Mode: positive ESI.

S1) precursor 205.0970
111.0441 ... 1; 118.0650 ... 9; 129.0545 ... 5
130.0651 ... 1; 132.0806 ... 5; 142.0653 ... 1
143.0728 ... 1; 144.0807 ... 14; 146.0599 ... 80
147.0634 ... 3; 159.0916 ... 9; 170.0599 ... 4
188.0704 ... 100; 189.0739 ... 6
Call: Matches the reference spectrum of Tryptophan. Formula C11H12N2O2, ion [M+H]+, structure NC(Cc1c[nH]c2ccccc12)C(=O)O. Ambiguous: O=C(O)CNCc1c[nH]c2ccccc12 fits too. Elutes at 50 s.
Peaks:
- 118.0650: C8H8N+ loss of C3H5NO2
- 130.0651: C9H8N+ loss of C2H5NO2
- 132.0806: C9H10N+ loss of C2H3NO2
- 142.0653: C10H8N+ loss of CH5NO2
- 144.0807: C10H10N+ loss of CH3NO2
- 146.0599: C9H8NO+ loss of C2H5NO
- 159.0916: C10H11N2+ loss of CH2O2
- 170.0599: C11H8NO+ loss of H2O + NH3
- 188.0704: C11H10NO2+ loss of NH3

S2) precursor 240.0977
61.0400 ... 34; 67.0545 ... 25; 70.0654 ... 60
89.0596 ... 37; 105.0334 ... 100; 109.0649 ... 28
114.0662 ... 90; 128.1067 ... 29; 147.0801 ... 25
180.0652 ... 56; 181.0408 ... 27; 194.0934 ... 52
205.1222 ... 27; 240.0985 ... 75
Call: Ion formula C10H14N3O4+; adduct and structure open. Confidence 0.99. Elutes at 59 s.
Peaks:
- 67.0545: C5H7+
- 70.0654: C4H8N+
- 89.0596: C4H9O2+
- 105.0334: C7H5O+
- 109.0649: C7H9O+
- 114.0662: C4H8N3O+
- 128.1067: C7H14NO+
- 180.0652: C9H10NO3+ loss of CH4N2O
- 240.0985: precursor

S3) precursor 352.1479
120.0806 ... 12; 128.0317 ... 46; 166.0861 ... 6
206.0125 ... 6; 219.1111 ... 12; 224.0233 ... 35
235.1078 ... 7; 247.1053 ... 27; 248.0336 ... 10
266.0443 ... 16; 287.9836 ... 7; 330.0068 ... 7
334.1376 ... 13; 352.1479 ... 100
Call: Ion C14H23N3NaO6+, likely [M+Na]+ of C14H23N3O6; structure open. Confidence 0.92. Elutes at 65 s.
Peaks:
- 120.0806: C8H10N+
- 128.0317: C3H7NNaO3+
- 166.0861: C9H12NO2+
- 219.1111: C10H16N2NaO2+
- 235.1078: C12H15N2O3+
- 247.1053: C11H16N2NaO3+
- 334.1376: C14H21N3NaO5+ loss of H2O
- 352.1479: precursor

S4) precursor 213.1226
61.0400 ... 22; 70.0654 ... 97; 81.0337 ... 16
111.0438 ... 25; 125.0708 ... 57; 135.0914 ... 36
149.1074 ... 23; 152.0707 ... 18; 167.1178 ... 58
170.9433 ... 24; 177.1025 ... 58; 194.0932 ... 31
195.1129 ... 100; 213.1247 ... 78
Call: Ion C10H17N2O3+, likely [M+H]+ of C10H16N2O3; structure open. Confidence 0.82. Elutes at 54 s.
Peaks:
- 70.0654: C4H8N+
- 81.0337: C5H5O+
- 111.0438: C6H7O2+
- 125.0708: C6H9N2O+ loss of C4H8O2
- 135.0914: C8H11N2+ loss of C2H6O3
- 149.1074: C9H13N2+ loss of CH2O2 + H2O
- 152.0707: C8H10NO2+ loss of C2H7NO
- 167.1178: C9H15N2O+ loss of CH2O2
- 177.1025: C10H13N2O+ loss of 2 H2O
- 195.1129: C10H15N2O2+ loss of H2O
- 213.1247: precursor

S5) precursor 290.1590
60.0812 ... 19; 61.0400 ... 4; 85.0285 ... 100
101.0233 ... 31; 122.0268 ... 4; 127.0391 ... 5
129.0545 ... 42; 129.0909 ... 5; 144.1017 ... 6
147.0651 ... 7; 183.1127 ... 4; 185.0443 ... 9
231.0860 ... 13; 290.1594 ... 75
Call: Fragments are those of a acylcarnitine. Mass fits CAR 6:1;O2, C13H23NO6, as [M+H]+. Only the carbons, unsaturation and extra oxygens of the chain are known. Elutes at 57 s.
Peaks:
- 60.0812: C3H10N+
- 85.0285: C4H5O2+
- 101.0233: C4H5O3+
- 127.0391: C6H7O3+
- 129.0545: C6H9O3+
- 129.0909: C7H13O2+
- 144.1017: C7H14NO2+
- 147.0651: C6H11O4+
- 231.0860: C10H15O6+ loss of C3H9N
- 290.1594: precursor

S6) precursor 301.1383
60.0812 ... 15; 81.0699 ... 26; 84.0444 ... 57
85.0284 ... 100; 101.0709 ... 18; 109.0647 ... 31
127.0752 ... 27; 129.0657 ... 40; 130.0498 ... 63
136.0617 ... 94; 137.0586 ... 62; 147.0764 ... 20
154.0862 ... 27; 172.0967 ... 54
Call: Ion C13H21N2O6+, likely [M+H]+ of C13H20N2O6; structure open. Likely class: Carboxylic acids and derivatives. Confidence 0.93. Elutes at 58 s.
Peaks:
- 60.0812: C3H10N+
- 81.0699: C6H9+
- 84.0444: C4H6NO+
- 85.0284: C4H5O2+
- 101.0709: C4H9N2O+
- 109.0647: C7H9O+
- 127.0752: C7H11O2+
- 129.0657: C5H9N2O2+
- 130.0498: C5H8NO3+
- 147.0764: C5H11N2O3+
- 154.0862: C8H12NO2+
- 172.0967: C8H14NO3+

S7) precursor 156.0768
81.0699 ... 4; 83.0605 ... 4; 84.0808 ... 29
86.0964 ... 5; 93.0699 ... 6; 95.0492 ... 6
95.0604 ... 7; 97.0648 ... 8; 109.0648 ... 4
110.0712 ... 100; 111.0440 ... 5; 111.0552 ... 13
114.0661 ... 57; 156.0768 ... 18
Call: Ion C6H10N3O2+, likely [M+H]+ of C6H9N3O2; structure open. Confidence 0.99. Elutes at 44 s.
Peaks:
- 83.0605: C4H7N2+ loss of C2H3NO2
- 84.0808: C5H10N+ loss of CN2O2
- 95.0604: C5H7N2+ loss of CH3NO2
- 110.0712: C5H8N3+ loss of CH2O2
- 111.0552: C5H7N2O+ loss of CH3NO
- 114.0661: C4H8N3O+ loss of C2H2O
- 156.0768: precursor
Structure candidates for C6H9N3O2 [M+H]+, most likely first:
- histidine, NC(Cc1c[nH]cn1)C(=O)O (49%)
- none of these (51%)

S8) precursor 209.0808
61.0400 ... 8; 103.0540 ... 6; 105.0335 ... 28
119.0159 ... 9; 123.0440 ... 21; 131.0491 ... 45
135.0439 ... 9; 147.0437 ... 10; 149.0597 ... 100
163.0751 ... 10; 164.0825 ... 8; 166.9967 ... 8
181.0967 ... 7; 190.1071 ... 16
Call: Ion formula C11H13O4+; adduct and structure open. Confidence 1.00. Elutes at 62 s.
Peaks:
- 103.0540: C8H7+
- 105.0335: C7H5O+
- 123.0440: C7H7O2+ loss of C4H6O2
- 131.0491: C9H7O+ loss of C2H6O3
- 135.0439: C8H7O2+ loss of C3H6O2
- 147.0437: C9H7O2+ loss of C2H6O2
- 149.0597: C9H9O2+ loss of C2H4O2
- 163.0751: C10H11O2+ loss of CH2O2

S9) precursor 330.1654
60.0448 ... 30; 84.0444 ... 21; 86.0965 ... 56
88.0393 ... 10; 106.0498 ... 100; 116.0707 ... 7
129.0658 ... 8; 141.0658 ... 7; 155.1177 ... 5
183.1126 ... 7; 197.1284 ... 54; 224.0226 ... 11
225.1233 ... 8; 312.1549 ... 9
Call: Ion formula C14H24N3O6+; adduct and structure open. Confidence 0.97. Elutes at 62 s.
Peaks:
- 60.0448: C2H6NO+
- 84.0444: C4H6NO+
- 86.0965: C5H12N+
- 88.0393: C3H6NO2+
- 106.0498: C3H8NO3+
- 116.0707: C5H10NO2+
- 129.0658: C5H9N2O2+
- 141.0658: C6H9N2O2+
- 155.1177: C8H15N2O+
- 183.1126: C9H15N2O2+
- 197.1284: C10H17N2O2+
- 225.1233: C11H17N2O3+
- 312.1549: C14H22N3O5+ loss of H2O

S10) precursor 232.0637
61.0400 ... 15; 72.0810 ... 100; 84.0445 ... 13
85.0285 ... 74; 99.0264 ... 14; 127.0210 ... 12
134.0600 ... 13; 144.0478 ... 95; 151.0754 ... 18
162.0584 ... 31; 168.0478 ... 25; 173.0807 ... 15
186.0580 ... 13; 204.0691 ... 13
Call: Ion formula C9H14NO4S+; adduct and structure open. Likely class: Carboxylic acids and derivatives. Confidence 0.93. Elutes at 61 s.
Peaks:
- 72.0810: C4H10N+
- 84.0445: C4H6NO+
- 85.0285: C4H5O2+
- 99.0264: C5H7S+
- 127.0210: C6H7OS+
- 134.0600: C8H8NO+ loss of CH6O3S
- 144.0478: C6H10NOS+ loss of C3H4O3
- 151.0754: C9H11O2+ loss of H3NO2S
- 162.0584: C6H12NO2S+ loss of C3H2O2
- 168.0478: C8H10NOS+ loss of CH2O2 + H2O
- 173.0807: C8H13O4+ loss of CHNS
- 186.0580: C8H12NO2S+ loss of CH2O2
- 204.0691: C8H14NO3S+ loss of CO
Structure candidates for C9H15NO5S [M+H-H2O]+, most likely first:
- CC(=O)NC(CSCC(C)C(=O)O)C(=O)O (7%)
- CC(=O)NC(CSCCCC(=O)O)C(=O)O (in silico) (3%)
- none of these (90%)

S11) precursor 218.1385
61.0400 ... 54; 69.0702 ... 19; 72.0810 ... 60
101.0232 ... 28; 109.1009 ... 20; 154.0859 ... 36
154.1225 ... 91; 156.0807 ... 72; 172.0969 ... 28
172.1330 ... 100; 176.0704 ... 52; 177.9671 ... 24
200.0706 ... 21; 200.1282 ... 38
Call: Ion formula C10H20NO4+; adduct and structure open. Likely class: Carboxylic acids and derivatives. Confidence 1.00. Elutes at 66 s.
Peaks:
- 69.0702: C5H9+
- 72.0810: C4H10N+
- 101.0232: C4H5O3+
- 109.1009: C8H13+
- 154.0859: C8H12NO2+ loss of C2H8O2
- 154.1225: C9H16NO+ loss of CH2O2 + H2O
- 172.0969: C8H14NO3+ loss of C2H6O
- 172.1330: C9H18NO2+ loss of CH2O2
- 200.1282: C10H18NO3+ loss of H2O

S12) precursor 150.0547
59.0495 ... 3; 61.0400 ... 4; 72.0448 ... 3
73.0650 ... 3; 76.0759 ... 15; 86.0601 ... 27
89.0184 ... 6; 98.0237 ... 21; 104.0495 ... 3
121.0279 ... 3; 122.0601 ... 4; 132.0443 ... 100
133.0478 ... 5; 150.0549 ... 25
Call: Ion C8H8NO2+, likely [M+H]+ of C8H7NO2; structure open. Confidence 0.95. Elutes at 42 s.
Peaks:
- 98.0237: C4H4NO2+ loss of C4H4
- 132.0443: C8H6NO+ loss of H2O
- 150.0549: precursor
Structure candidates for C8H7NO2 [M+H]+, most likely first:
- 3H-indole-2,3-diol, OC1=Nc2ccccc2C1O (22%)
- none of these (78%)

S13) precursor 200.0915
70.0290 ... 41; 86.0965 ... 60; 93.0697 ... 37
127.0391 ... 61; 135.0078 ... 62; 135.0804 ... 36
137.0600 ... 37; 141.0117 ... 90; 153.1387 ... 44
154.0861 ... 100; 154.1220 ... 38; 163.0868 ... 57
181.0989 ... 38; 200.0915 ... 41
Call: Ion formula C9H14NO4+; adduct and structure open. Likely class: Carboxylic acids and derivatives. Confidence 0.97. Elutes at 47 s.
Peaks:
- 70.0290: C3H4NO+
- 86.0965: C5H12N+
- 93.0697: C7H9+
- 127.0391: C6H7O3+ loss of C3H7NO
- 137.0600: C8H9O2+ loss of CH5NO2
- 154.0861: C8H12NO2+ loss of CH2O2
- 200.0915: precursor

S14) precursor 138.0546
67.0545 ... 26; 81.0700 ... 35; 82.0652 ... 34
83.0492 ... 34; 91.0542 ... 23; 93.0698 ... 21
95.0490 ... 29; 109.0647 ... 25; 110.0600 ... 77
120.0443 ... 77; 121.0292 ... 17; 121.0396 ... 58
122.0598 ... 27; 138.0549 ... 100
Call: Ion formula C7H8NO2+; adduct and structure open. Confidence 0.98. Elutes at 59 s.
Peaks:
- 67.0545: C5H7+ loss of C2HNO2
- 82.0652: C5H8N+ loss of C2O2
- 83.0492: C5H7O+ loss of C2HNO
- 95.0490: C6H7O+ loss of HNCO
- 110.0600: C6H8NO+ loss of CO
- 120.0443: C7H6NO+ loss of H2O
- 121.0292: C7H5O2+ loss of NH3
- 138.0549: precursor

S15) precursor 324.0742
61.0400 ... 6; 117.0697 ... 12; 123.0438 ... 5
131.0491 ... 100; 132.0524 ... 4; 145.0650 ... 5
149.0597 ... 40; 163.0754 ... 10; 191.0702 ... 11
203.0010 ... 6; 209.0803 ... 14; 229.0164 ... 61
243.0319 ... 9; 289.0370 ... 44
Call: Ion C11H18NO8S+, likely [M+NH4]+ of C11H14O8S; structure open. Confidence 0.93. Elutes at 62 s.
Peaks:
- 117.0697: C9H9+
- 123.0438: C7H7O2+
- 131.0491: C9H7O+
- 145.0650: C10H9O+
- 149.0597: C9H9O2+
- 163.0754: C10H11O2+
- 203.0010: C7H7O5S+
- 229.0164: C9H9O5S+ loss of C2H9NO3
- 243.0319: C10H11O5S+ loss of CH7NO3
- 289.0370: C11H13O7S+ loss of H2O + NH3
Structure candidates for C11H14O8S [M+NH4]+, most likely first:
- 4-hydroxy-5-(4-hydroxy-3-sulfooxyphenyl)pentanoic acid, O=C(O)CCC(O)Cc1ccc(O)c(OS(=O)(=O)O)c1 (25%)
- 4-Hydroxy-5-(3',4'-dihydroxyphenyl)-valeric acid 4'-sulfate, O=C(O)CCC(O)Cc1ccc(OS(=O)(=O)O)c(O)c1 (7%)
- 4-hydroxy-5-(dihydroxyphenyl)-valeric acid-O-sulphate, O=C(CCC(O)Cc1ccc(O)c(O)c1)OS(=O)(=O)O (3%)
- none of these (65%)

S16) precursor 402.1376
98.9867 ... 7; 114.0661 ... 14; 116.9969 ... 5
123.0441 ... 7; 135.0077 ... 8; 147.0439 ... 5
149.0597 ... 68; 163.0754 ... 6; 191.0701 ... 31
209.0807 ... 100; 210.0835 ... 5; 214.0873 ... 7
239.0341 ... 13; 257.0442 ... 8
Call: Ion C17H24NO10+, likely [M+NH4]+ of C17H20O10; structure open. Confidence 0.96. Elutes at 59 s.
Peaks:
- 123.0441: C7H7O2+
- 147.0439: C9H7O2+
- 149.0597: C9H9O2+
- 163.0754: C10H11O2+
- 191.0701: C11H11O3+
- 209.0807: C11H13O4+
- 257.0442: C14H9O5+
Structure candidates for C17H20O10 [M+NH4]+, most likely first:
- O=C1CCC(Cc2ccc(O)c(OC3OC(C(=O)O)C(O)C(O)C3O)c2)O1 (18%)
- O=C1CCC(Cc2ccc(OC3OC(C(=O)O)C(O)C(O)C3O)c(O)c2)O1 (10%)
- none of these (72%)

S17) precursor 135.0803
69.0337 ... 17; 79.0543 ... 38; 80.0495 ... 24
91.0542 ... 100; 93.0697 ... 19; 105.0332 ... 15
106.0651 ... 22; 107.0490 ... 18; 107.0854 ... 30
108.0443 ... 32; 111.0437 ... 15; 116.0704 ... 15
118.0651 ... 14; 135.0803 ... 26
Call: Ion formula C9H11O+; adduct and structure open. Confidence 0.99. Elutes at 47 s.
Peaks:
- 69.0337: C4H5O+ loss of C5H6
- 79.0543: C6H7+ loss of C3H4O
- 91.0542: C7H7+ loss of C2H4O
- 93.0697: C7H9+ loss of C2H2O
- 105.0332: C7H5O+ loss of C2H6
- 107.0490: C7H7O+ loss of C2H4
- 107.0854: C8H11+ loss of CO
- 135.0803: precursor
Structure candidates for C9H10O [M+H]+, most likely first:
- 4-Ethylbenzaldehyde, CCc1ccc(C=O)cc1 (12%)
- 3-cyclohexa-2,4-dien-1-ylprop-2-enal, O=CC=CC1C=CC=CC1 (4%)
- 2-Vinylanisole, C=Cc1ccccc1OC (3%)
- none of these (81%)

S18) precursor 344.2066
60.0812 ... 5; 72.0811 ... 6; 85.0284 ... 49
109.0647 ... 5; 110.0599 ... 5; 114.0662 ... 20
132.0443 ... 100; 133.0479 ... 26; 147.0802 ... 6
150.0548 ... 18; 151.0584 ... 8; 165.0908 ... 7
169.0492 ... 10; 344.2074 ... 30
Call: CAR 10:2;O2, C17H29NO6, [M+H]+; acylcarnitine by its class-specific fragments. Elutes at 57 s.
Peaks:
- 60.0812: C3H10N+
- 72.0811: C4H10N+
- 85.0284: C4H5O2+
- 109.0647: C7H9O+
- 110.0599: C6H8NO+
- 132.0443: C8H6NO+
- 147.0802: C10H11O+
- 150.0548: C8H8NO2+
- 165.0908: C10H13O2+
- 169.0492: C8H9O4+
- 344.2074: precursor

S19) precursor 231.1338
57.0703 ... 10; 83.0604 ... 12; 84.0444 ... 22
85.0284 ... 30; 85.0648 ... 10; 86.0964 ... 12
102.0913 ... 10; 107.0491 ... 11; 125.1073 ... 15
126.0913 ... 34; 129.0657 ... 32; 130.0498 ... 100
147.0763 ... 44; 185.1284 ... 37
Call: Ion C10H19N2O4+, likely [M+H]+ of C10H18N2O4; structure open. Likely class: Carboxylic acids and derivatives. Confidence 0.99. Elutes at 46 s.
Peaks:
- 57.0703: C4H9+
- 83.0604: C4H7N2+
- 84.0444: C4H6NO+
- 85.0284: C4H5O2+
- 85.0648: C5H9O+
- 86.0964: C5H12N+
- 102.0913: C5H12NO+
- 107.0491: C7H7O+
- 125.1073: C7H13N2+
- 126.0913: C7H12NO+
- 129.0657: C5H9N2O2+
- 130.0498: C5H8NO3+
- 147.0763: C5H11N2O3+ loss of C5H8O
- 185.1284: C9H17N2O2+ loss of CH2O2
Structure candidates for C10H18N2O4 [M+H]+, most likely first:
- valerylglutamine, CCCCC(=O)NC(CCC(N)=O)C(=O)O (21%)
- isovalerylglutamine, CC(C)CC(=O)NC(CCC(N)=O)C(=O)O (6%)
- none of these (73%)

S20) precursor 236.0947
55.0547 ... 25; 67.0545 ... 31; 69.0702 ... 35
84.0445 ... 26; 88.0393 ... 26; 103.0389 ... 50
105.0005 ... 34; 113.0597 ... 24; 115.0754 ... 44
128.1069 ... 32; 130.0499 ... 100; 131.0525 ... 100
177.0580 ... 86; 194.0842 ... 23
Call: Ion C9H18NO4S+, likely [M+H]+ of C9H17NO4S; structure open. Likely class: Carboxylic acids and derivatives. Confidence 0.95. Elutes at 60 s.
Peaks:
- 55.0547: C4H7+
- 67.0545: C5H7+
- 69.0702: C5H9+
- 84.0445: C4H6NO+
- 88.0393: C3H6NO2+
- 103.0389: C4H7O3+
- 105.0005: C3H5O2S+
- 113.0597: C6H9O2+
- 115.0754: C6H11O2+
- 128.1069: C7H14NO+
- 130.0499: C5H8NO3+
- 131.0525: C6H11OS+
- 177.0580: C7H13O3S+ loss of C2H5NO
- 194.0842: C7H16NO3S+ loss of C2H2O
Structure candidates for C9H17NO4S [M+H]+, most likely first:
- 2-acetamido-3-(4-hydroxybutan-2-ylsulfanyl)propanoic acid, CC(=O)NC(CSC(C)CCO)C(=O)O (12%)
- CC(=O)NC(CSCC(C)CO)C(=O)O (5%)
- none of these (83%)

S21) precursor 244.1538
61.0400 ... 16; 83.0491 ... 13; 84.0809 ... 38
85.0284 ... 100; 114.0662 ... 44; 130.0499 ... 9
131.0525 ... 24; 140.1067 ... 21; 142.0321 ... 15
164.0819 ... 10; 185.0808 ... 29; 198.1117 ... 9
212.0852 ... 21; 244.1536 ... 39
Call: Lipid: CAR 5:1 (C12H21NO4, [M+H]+). Elutes at 51 s.
Peaks:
- 83.0491: C5H7O+
- 84.0809: C5H10N+
- 85.0284: C4H5O2+
- 130.0499: C5H8NO3+
- 140.1067: C8H14NO+
- 185.0808: C9H13O4+ loss of C3H9N
- 198.1117: C10H16NO3+ loss of C2H6O
- 244.1536: precursor

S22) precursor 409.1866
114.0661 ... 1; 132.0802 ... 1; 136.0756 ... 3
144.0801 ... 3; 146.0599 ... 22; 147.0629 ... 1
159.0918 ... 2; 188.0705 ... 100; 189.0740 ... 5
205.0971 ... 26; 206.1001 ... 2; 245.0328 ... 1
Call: Ion formula C22H25N4O4+; adduct and structure open. Confidence 0.99. Elutes at 51 s.
Peaks:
- 146.0599: C9H8NO+
- 188.0705: C11H10NO2+
- 205.0971: C11H13N2O2+
Structure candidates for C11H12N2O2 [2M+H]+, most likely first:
- Tryptophan, NC(Cc1c[nH]c2ccccc12)C(=O)O (30%)
- none of these (70%)

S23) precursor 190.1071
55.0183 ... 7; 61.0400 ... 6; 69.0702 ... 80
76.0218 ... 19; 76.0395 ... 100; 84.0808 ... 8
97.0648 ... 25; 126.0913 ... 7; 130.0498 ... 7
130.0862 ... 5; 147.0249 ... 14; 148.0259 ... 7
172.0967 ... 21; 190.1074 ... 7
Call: Ion formula C8H16NO4+; adduct and structure open. Likely class: Carboxylic acids and derivatives. Confidence 1.00. Elutes at 42 s.
Peaks:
- 55.0183: C3H3O+
- 69.0702: C5H9+
- 76.0395: C2H6NO2+
- 84.0808: C5H10N+
- 97.0648: C6H9O+ loss of C2H7NO3
- 126.0913: C7H12NO+ loss of CH2O2 + H2O
- 130.0498: C5H8NO3+ loss of C3H8O
- 130.0862: C6H12NO2+ loss of C2H4O2
- 172.0967: C8H14NO3+ loss of H2O
- 190.1074: precursor

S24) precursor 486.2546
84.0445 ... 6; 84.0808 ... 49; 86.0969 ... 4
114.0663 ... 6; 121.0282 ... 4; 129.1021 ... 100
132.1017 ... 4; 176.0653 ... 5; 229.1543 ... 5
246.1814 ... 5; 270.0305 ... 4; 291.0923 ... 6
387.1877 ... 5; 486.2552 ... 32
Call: Ion formula C21H36N5O8+; adduct and structure open. Confidence 0.91. Elutes at 43 s.
Peaks:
- 84.0445: C4H6NO+
- 84.0808: C5H10N+
- 86.0969: C5H12N+
- 114.0663: C4H8N3O+
- 129.1021: C6H13N2O+
- 229.1543: C11H21N2O3+
- 246.1814: C11H24N3O3+
- 291.0923: C9H15N4O7+
- 387.1877: C16H27N4O7+ loss of C5H9NO
- 486.2552: precursor

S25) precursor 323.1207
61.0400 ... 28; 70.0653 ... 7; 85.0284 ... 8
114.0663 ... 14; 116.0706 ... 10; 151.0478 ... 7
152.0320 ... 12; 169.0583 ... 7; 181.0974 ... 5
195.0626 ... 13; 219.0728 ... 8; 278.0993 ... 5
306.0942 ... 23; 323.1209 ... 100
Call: Ion C13H20N2NaO6+, likely [M+Na]+ of C13H20N2O6; structure open. Likely class: Carboxylic acids and derivatives. Confidence 0.91. Elutes at 52 s.
Peaks:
- 70.0653: C4H8N+
- 85.0284: C4H5O2+
- 116.0706: C5H10NO2+
- 151.0478: C5H8N2NaO2+
- 152.0320: C5H7NNaO3+
- 169.0583: C5H10N2NaO3+
- 181.0974: C9H13N2O2+
- 195.0626: C8H12NaO4+
- 278.0993: C12H17NNaO5+ loss of CH3NO
- 306.0942: C13H17NNaO6+ loss of NH3
- 323.1209: precursor

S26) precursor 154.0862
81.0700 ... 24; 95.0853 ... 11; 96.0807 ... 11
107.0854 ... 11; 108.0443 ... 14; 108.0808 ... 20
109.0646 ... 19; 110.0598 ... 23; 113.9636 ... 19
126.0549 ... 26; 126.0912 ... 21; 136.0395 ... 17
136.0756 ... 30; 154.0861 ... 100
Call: Ion formula probably C8H12NO2+. May be an in-source fragment. Confidence 0.87. Elutes at 60 s.
Peaks:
- 81.0700: C6H9+ loss of C2H3NO2
- 95.0853: C7H11+ loss of CHNO2
- 96.0807: C6H10N+ loss of C2H2O2
- 108.0443: C6H6NO+ loss of C2H6O
- 108.0808: C7H10N+ loss of CH2O2
- 109.0646: C7H9O+ loss of CH3NO
- 110.0598: C6H8NO+ loss of C2H4O
- 126.0549: C6H8NO2+ loss of C2H4
- 126.0912: C7H12NO+ loss of CO
- 136.0756: C8H10NO+ loss of H2O
- 154.0861: precursor

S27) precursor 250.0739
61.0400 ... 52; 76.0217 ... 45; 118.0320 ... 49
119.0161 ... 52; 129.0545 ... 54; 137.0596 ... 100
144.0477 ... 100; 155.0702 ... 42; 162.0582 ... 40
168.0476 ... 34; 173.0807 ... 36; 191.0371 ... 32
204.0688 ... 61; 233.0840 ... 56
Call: Ion C9H16NO5S+, likely [M+H]+ of C9H15NO5S; structure open. Likely class: Carboxylic acids and derivatives. Confidence 0.99. Elutes at 57 s.
Peaks:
- 76.0217: C2H6NS+
- 118.0320: C4H8NOS+
- 119.0161: C4H7O2S+
- 129.0545: C6H9O3+
- 137.0596: C8H9O2+
- 144.0477: C6H10NOS+
- 155.0702: C8H11O3+ loss of CH5NO2S
- 162.0582: C6H12NO2S+ loss of C3H4O3
- 168.0476: C8H10NOS+ loss of CH6O4
- 173.0807: C8H13O4+ loss of CH3NOS
- 191.0371: C7H11O4S+ loss of C2H5NO
- 204.0688: C8H14NO3S+ loss of CH2O2
Structure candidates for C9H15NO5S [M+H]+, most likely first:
- CC(=O)NC(CSCC(C)C(=O)O)C(=O)O (16%)
- 3-[(2R)-2-acetamido-2-carboxyethyl]sulfanylbutanoic acid, CC(=O)NC(CSC(C)CC(=O)O)C(=O)O (10%)
- none of these (74%)

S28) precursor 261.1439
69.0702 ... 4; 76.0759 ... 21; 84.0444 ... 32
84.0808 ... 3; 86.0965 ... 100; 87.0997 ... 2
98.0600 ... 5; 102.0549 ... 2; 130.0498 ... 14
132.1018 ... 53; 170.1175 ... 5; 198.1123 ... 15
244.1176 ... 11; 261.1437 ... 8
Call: Neutral formula C11H20N2O5 ([M+H]+); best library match gamma-Glutamylleucine, SMILES CC(C)CC(NC(=O)CCC(N)C(=O)O)C(=O)O. Isomers are not excluded. Compound class: Organic acids and derivatives > Carboxylic acids and derivatives. Elutes at 44 s.
Peaks:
- 84.0444: C4H6NO+
- 86.0965: C5H12N+
- 102.0549: C4H8NO2+
- 130.0498: C5H8NO3+
- 132.1018: C6H14NO2+
- 170.1175: C9H16NO2+ loss of C2H5NO3
- 198.1123: C10H16NO3+ loss of CH5NO2
- 244.1176: C11H18NO5+ loss of NH3
- 261.1437: precursor

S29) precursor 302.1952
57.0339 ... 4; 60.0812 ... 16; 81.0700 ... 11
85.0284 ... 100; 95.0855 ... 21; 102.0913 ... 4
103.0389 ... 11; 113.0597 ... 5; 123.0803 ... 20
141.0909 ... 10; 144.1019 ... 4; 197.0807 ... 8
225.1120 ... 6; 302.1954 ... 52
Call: CAR 8:1;O, C15H27NO5, [M+H]+; acylcarnitine by its class-specific fragments. Only the carbons, unsaturation and extra oxygens of the chain are known. Elutes at 48 s.
Peaks:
- 57.0339: C3H5O+
- 60.0812: C3H10N+
- 81.0700: C6H9+
- 85.0284: C4H5O2+
- 95.0855: C7H11+
- 103.0389: C4H7O3+
- 113.0597: C6H9O2+
- 123.0803: C8H11O+
- 141.0909: C8H13O2+
- 144.1019: C7H14NO2+
- 225.1120: C12H17O4+ loss of C3H11NO
- 302.1954: precursor

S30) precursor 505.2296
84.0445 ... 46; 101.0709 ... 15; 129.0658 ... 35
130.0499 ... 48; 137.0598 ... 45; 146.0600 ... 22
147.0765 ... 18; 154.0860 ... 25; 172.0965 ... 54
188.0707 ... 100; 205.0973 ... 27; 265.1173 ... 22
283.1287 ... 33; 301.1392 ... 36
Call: Ion C24H33N4O8+, likely [M+H]+ of C24H32N4O8; structure open. Likely class: Carboxylic acids and derivatives. Confidence 0.95. Elutes at 52 s.
Peaks:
- 84.0445: C4H6NO+
- 101.0709: C4H9N2O+
- 129.0658: C5H9N2O2+
- 130.0499: C5H8NO3+
- 137.0598: C8H9O2+
- 146.0600: C9H8NO+
- 147.0765: C5H11N2O3+
- 154.0860: C8H12NO2+
- 172.0965: C8H14NO3+
- 188.0707: C11H10NO2+
- 205.0973: C11H13N2O2+
- 265.1173: C13H17N2O4+
- 283.1287: C13H19N2O5+
- 301.1392: C13H21N2O6+

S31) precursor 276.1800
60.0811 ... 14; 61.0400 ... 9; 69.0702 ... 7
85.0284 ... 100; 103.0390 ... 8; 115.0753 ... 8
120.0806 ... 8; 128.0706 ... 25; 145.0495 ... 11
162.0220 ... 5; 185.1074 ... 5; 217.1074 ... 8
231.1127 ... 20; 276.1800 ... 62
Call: CAR 6:0;O, C13H25NO5, [M+H]+; acylcarnitine by its class-specific fragments. Only the carbons, unsaturation and extra oxygens of the chain are known. Elutes at 63 s.
Peaks:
- 60.0811: C3H10N+
- 69.0702: C5H9+
- 85.0284: C4H5O2+
- 103.0390: C4H7O3+
- 115.0753: C6H11O2+
- 120.0806: C8H10N+
- 128.0706: C6H10NO2+
- 145.0495: C6H9O4+
- 217.1074: C10H17O5+ loss of C3H9N
- 276.1800: precursor

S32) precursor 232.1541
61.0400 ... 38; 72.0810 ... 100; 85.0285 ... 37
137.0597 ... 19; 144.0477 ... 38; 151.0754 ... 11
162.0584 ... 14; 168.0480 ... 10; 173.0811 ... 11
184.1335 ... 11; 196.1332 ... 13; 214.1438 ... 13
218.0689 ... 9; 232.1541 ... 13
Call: Ion formula C11H22NO4+; adduct and structure open. Confidence 0.90. Elutes at 67 s.
Peaks:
- 72.0810: C4H10N+
- 85.0285: C4H5O2+
- 137.0597: C8H9O2+ loss of C3H13NO2
- 151.0754: C9H11O2+ loss of C2H11NO2
- 173.0811: C8H13O4+ loss of C3H9N
- 184.1335: C10H18NO2+ loss of CH4O2
- 196.1332: C11H18NO2+ loss of 2 H2O
- 214.1438: C11H20NO3+ loss of H2O
- 232.1541: precursor

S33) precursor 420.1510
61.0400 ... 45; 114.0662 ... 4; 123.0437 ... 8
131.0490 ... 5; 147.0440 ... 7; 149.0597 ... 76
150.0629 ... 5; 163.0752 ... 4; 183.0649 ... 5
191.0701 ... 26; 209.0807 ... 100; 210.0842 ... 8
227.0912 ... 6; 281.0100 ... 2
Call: Ion C17H26NO11+, likely [M+NH4]+ of C17H22O11; structure open. Confidence 0.95. Elutes at 64 s.
Peaks:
- 123.0437: C7H7O2+
- 131.0490: C9H7O+
- 147.0440: C9H7O2+
- 149.0597: C9H9O2+
- 183.0649: C9H11O4+
- 191.0701: C11H11O3+
- 209.0807: C11H13O4+
- 227.0912: C11H15O5+
Structure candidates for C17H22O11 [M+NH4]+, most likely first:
- O=C(CCC(O)Cc1ccc(O)c(O)c1)OC1OC(C(=O)O)C(O)C(O)C1O (18%)
- O=C(CCC(O)Cc1cc(O)cc(O)c1)OC1OC(C(=O)O)C(O)C(O)C1O (4%)
- none of these (78%)

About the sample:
Organism: Homo sapiens
Acquired on: Q Exactive
Study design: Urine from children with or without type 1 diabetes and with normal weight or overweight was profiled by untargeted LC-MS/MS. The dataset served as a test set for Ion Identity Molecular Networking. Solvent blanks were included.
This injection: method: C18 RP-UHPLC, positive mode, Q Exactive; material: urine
Data set: IIN - Seed Urine Data
